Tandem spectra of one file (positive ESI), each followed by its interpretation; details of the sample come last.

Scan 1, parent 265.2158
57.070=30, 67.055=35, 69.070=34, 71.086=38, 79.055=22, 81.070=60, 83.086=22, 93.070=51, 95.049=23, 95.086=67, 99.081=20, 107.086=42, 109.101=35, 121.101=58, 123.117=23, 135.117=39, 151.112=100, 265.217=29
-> Composition C17H29O2+; not identified further. (p = 0.99). tR 318 s.

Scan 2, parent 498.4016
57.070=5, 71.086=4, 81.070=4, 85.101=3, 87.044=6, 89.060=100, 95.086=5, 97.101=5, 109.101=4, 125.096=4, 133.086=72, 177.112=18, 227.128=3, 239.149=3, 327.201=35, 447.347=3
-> C25H56NO8+; most likely C25H52O8 as [M+NH4]+. No structure assigned. Class: Organooxygen compounds. (p = 0.95). tR 318 s.
Chance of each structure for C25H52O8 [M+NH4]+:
CCCCCCCCCCCOCCOCCOCCOCCOCCOCCOCCO: 0.10
CCCCCCCCCC(C)OCCOCCOCCOCCOCCOCCOCCO (in silico): 0.03
not listed: 0.87

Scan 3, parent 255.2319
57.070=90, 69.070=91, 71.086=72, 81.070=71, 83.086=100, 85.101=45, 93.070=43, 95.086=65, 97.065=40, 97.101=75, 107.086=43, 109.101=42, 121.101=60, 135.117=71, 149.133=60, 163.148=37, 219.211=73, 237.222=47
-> Composition C16H31O2+; not identified further. Class: Fatty Acyls. (p = 1.00). tR 319 s.

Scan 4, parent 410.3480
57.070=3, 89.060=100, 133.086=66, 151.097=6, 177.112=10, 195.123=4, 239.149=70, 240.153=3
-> C21H48NO6+; most likely C21H44O6 as [M+NH4]+. No structure assigned. Class: Organooxygen compounds. (p = 0.98). tR 319 s.
Chance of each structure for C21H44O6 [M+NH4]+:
2-[2-[2-[2-(2-undecoxyethoxy)ethoxy]ethoxy]ethoxy]ethanol, CCCCCCCCCCCOCCOCCOCCOCCOCCO: 0.43
CCCCCCCCCC(C)OCCOCCOCCOCCOCCO: 0.19
CCCCCCCCC(CC)OCCOCCOCCOCCOCCO: 0.06
not listed: 0.32

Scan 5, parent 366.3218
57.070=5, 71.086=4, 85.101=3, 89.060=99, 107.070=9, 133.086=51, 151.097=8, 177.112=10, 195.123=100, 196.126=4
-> C19H44NO5+; most likely C19H40O5 as [M+NH4]+. No structure assigned. Class: Organooxygen compounds. (p = 0.99). tR 320 s.
Chance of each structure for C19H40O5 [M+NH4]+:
2-[2-[2-(2-undecoxyethoxy)ethoxy]ethoxy]ethanol, CCCCCCCCCCCOCCOCCOCCOCCO: 0.49
not listed: 0.51

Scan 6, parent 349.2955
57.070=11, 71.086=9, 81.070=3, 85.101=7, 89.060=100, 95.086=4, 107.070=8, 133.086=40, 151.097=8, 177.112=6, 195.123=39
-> C19H41O5+; most likely C19H40O5 as [M+H]+. No structure assigned. Class: Organooxygen compounds. (p = 0.97). tR 320 s.
Chance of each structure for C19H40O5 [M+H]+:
2-[2-[2-(2-undecoxyethoxy)ethoxy]ethoxy]ethanol, CCCCCCCCCCCOCCOCCOCCOCCO: 0.30
2-[2-[2-[2-(3-methyldecoxy)ethoxy]ethoxy]ethoxy]ethanol, CCCCCCCC(C)CCOCCOCCOCCOCCO: 0.06
2-[2-[2-[2-(2-methyldecoxy)ethoxy]ethoxy]ethoxy]ethanol, CCCCCCCCC(C)COCCOCCOCCOCCO: 0.05
2-[2-[2-[2-(9-methyldecoxy)ethoxy]ethoxy]ethoxy]ethanol, CC(C)CCCCCCCCOCCOCCOCCOCCO: 0.04
2-[2-[2-[2-(4-methyldecoxy)ethoxy]ethoxy]ethoxy]ethanol, CCCCCCC(C)CCCOCCOCCOCCOCCO: 0.03
not listed: 0.52

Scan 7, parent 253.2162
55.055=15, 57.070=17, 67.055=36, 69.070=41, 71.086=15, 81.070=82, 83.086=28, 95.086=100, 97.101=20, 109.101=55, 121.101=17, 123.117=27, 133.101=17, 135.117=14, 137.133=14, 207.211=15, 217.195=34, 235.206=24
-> Composition C16H29O2+; not identified further. Class: Fatty Acyls. (p = 1.00). tR 321 s.

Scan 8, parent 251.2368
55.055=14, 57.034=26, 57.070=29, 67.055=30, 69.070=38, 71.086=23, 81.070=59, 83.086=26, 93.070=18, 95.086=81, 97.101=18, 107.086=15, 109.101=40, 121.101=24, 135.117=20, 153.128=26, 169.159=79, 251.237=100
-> Composition C17H31O+; not identified further. Class: Organooxygen compounds. (p = 1.00). tR 323 s.

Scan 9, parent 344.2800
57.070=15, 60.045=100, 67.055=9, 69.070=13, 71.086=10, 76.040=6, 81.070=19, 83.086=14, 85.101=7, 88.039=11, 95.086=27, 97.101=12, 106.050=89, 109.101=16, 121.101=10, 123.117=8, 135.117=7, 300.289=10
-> Composition C19H38NO4+; not identified further. Class: Carboxylic acids and derivatives. (p = 1.00). tR 324 s.

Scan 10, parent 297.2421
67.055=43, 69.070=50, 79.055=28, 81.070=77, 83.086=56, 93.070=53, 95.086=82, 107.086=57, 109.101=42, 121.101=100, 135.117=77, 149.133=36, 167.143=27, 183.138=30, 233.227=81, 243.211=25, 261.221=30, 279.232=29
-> Composition C18H33O3+; not identified further. (p = 1.00). tR 325 s.

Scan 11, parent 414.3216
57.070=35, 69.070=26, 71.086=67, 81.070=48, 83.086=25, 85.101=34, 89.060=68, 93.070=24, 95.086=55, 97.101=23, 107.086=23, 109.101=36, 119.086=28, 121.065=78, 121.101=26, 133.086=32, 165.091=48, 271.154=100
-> Composition C23H44NO5+; not identified further. (p = 0.97). tR 326 s.
Chance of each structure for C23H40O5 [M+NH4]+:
Radiclonic acid, CCC(C)CC(C)CC(CO)CC(C)C=C(C)C=C(CC(C)C(=O)O)C(=O)O: 0.20
5-[(1R,4R,5R)-1,4,5-trihydroxynonadec-8-ynyl]oxolan-2-one, CCCCCCCCCCC#CCCC(O)C(O)CCC(O)C1CCC(=O)O1: 0.06
not listed: 0.74

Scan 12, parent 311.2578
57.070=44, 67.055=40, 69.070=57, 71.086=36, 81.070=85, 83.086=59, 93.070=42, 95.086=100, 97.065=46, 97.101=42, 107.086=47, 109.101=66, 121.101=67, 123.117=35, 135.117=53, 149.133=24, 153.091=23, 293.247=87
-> Composition C19H35O3+; not identified further. (p = 1.00). tR 326 s.

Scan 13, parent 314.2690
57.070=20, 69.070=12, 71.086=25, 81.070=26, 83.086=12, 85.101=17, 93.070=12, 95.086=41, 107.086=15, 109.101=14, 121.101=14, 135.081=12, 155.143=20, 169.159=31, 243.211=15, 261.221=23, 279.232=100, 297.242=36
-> Composition C18H36NO3+; not identified further. (p = 1.00). tR 326 s.

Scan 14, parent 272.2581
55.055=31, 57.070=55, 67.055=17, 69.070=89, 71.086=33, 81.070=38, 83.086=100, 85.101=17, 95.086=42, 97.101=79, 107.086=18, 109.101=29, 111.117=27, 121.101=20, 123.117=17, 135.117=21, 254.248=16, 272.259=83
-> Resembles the [M+H]+ spectrum of FA 16:1 (m/z 255.2319); the precursor differs by +H3N. 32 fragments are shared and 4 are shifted. Ion formula C16H34NO2+. Most simply ammonia added, most simply the ammonium adduct of the same compound, position undetermined. tR 327 s.

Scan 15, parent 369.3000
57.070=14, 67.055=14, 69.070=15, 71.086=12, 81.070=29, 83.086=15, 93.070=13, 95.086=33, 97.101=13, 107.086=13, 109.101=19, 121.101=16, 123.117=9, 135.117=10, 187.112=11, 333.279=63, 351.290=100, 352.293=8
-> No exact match. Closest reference: FA 18:2 ([M+H]+ 281.2475), shifted by +88.0524 (+C4H8O2). (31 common, 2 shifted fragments) That gives C22H40O4 ([M+H]+). The link is tentative. tR 327 s.

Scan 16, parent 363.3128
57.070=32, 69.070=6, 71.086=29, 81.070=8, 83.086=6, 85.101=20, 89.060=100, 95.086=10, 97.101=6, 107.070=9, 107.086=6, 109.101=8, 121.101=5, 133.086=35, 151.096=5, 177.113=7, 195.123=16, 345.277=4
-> Formula C20H42O5, ion [M+H]+. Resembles 3,6,9,12-Tetraoxatetracosan-1-ol (C(COCCOCCOCCO)OCCCCCCCCCCCC) but not peak for peak; possibly an isomer. The spectrum does not place double bonds or branches. tR 331 s.

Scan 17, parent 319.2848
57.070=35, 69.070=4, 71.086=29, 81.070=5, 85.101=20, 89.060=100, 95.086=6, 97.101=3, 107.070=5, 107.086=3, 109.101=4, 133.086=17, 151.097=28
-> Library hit: Triethylene Glycol Monododecyl Ether; C18H38O4; [M+H]+; CCCCCCCCCCCCOCCOCCOCCO. Branching and double-bond position are not determined by this spectrum. tR 331 s.

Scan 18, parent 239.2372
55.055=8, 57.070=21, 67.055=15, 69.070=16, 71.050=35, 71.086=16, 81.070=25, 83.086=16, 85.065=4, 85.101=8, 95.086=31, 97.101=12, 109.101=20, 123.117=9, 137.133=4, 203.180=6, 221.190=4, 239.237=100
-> Composition C16H31O+; not identified further. Class: Fatty Acyls. (p = 1.00). tR 332 s.

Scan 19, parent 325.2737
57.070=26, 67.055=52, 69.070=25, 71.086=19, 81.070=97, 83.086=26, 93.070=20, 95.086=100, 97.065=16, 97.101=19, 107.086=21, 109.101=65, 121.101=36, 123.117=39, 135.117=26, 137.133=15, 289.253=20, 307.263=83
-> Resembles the [M+H-H2O]+ spectrum of 8-hydroxy-8-(3-octyloxiran-2-yl)octanoic acid (CCCCCCCCC1OC1C(O)CCCCCCC(=O)O, m/z 297.2424); the precursor differs by +C2H4. (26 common, 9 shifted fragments) Ion formula C20H37O3+. Likely change: C2H4 more (chain two carbons longer, or two methyls). The formula is firmer than the structure. tR 332 s.

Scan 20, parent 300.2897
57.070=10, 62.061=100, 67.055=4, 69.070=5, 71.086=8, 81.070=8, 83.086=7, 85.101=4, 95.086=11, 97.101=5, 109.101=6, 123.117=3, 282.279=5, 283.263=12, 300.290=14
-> Palmitoylethanolamide, C18H37NO2, [M+H]+, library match (level 2). SMILES CCCCCCCCCCCCCCCC(=O)NCCO Branching and double-bond position are not determined by this spectrum. (Organic acids and derivatives > Carboximidic acids and derivatives). tR 332 s.

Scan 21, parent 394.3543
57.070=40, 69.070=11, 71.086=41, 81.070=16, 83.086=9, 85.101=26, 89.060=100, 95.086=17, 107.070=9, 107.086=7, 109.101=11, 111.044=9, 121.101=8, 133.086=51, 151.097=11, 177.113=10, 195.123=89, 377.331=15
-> C21H48NO5+; most likely C21H44O5 as [M+NH4]+. No structure assigned. Class: Organooxygen compounds. (p = 0.95). tR 333 s.
Chance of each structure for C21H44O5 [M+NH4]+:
2-[2-[2-(2-tridecoxyethoxy)ethoxy]ethoxy]ethanol, CCCCCCCCCCCCCOCCOCCOCCOCCO: 0.30
2-[2-[2-[2-(11-methyldodecoxy)ethoxy]ethoxy]ethoxy]ethanol, CC(C)CCCCCCCCCCOCCOCCOCCOCCO: 0.05
not listed: 0.65

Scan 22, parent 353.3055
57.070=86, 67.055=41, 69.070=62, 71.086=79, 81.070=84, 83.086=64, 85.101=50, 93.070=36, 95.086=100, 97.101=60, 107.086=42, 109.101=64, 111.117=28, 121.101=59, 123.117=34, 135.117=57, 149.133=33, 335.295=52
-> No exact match. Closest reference: FA 18:1 ([M+H]+ 283.2632), shifted by +70.0419 (+C4H6O). (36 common, 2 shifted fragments) Formula C22H40O3, [M+H]+. tR 334 s.

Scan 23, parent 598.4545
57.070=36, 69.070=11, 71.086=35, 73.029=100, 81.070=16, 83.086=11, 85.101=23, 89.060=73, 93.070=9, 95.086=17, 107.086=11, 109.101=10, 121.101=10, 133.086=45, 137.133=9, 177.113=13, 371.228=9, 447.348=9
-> C30H64NO10+; most likely C30H60O10 as [M+NH4]+. No structure assigned. (p = 0.98). tR 339 s.
Chance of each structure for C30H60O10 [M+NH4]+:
CCCCCCCCCCCCCC(=O)OCCOCCOCCOCCOCCOCCOCCOCCO: 0.47
not listed: 0.53

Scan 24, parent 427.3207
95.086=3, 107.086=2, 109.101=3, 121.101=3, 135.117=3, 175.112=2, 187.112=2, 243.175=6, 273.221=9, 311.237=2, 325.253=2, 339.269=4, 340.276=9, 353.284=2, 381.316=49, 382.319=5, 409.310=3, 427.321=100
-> Composition C28H43O3+; not identified further. (p = 0.99). tR 340 s.

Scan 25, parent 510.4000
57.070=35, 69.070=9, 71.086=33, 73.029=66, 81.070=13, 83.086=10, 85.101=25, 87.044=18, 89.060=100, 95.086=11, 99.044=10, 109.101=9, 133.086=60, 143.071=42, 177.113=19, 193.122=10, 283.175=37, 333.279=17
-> C26H56NO8+; most likely C26H52O8 as [M+NH4]+. No structure assigned. (p = 0.90). tR 341 s.
Chance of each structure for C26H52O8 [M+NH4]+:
CCCCCCCCCCCCCC(=O)OCCOCCOCCOCCOCCOCCO: 0.35
CCCCCCCCCCCCCOCCOCCOCCOCCOCCOCCC(=O)O: 0.06
not listed: 0.59

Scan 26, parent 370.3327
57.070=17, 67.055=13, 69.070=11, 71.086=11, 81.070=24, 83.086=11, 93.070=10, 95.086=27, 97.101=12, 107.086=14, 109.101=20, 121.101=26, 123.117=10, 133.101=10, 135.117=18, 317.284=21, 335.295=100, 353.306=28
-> C22H44NO3+; most likely C22H40O3 as [M+NH4]+. No structure assigned. (p = 0.98). tR 342 s.

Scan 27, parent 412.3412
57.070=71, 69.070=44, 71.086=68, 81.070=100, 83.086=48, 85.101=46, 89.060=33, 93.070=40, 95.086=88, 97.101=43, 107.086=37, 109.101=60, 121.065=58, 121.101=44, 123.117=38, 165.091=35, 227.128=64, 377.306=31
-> C24H46NO4+; most likely C24H42O4 as [M+NH4]+. No structure assigned. (p = 0.99). tR 342 s.

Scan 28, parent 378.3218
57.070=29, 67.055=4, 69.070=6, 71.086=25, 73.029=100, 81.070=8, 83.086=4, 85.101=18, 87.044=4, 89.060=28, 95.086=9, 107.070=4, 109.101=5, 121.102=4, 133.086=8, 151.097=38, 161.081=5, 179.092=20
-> C20H44NO5+; most likely C20H40O5 as [M+NH4]+. No structure assigned. (p = 0.94). tR 344 s.
Chance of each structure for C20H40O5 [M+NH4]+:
CCCCCCCCCCCCCOCCOCCOCCOC=O (in silico): 0.17
not listed: 0.83

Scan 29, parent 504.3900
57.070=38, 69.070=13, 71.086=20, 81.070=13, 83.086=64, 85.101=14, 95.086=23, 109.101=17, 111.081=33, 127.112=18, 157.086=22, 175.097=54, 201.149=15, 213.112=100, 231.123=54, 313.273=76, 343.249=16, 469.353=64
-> C27H54NO7+; most likely C27H50O7 as [M+NH4]+. No structure assigned. Class: Glycerolipids. (p = 1.00). tR 344 s.

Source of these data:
Species: Homo sapiens
Mass spectrometer: Q Exactive
Run details: material: vagina; method: C18 positive ESI, Q Exactive; extract: ethanol-water (9:1); clinical group: healthy
Study: Amerindians UrbanizationGradient
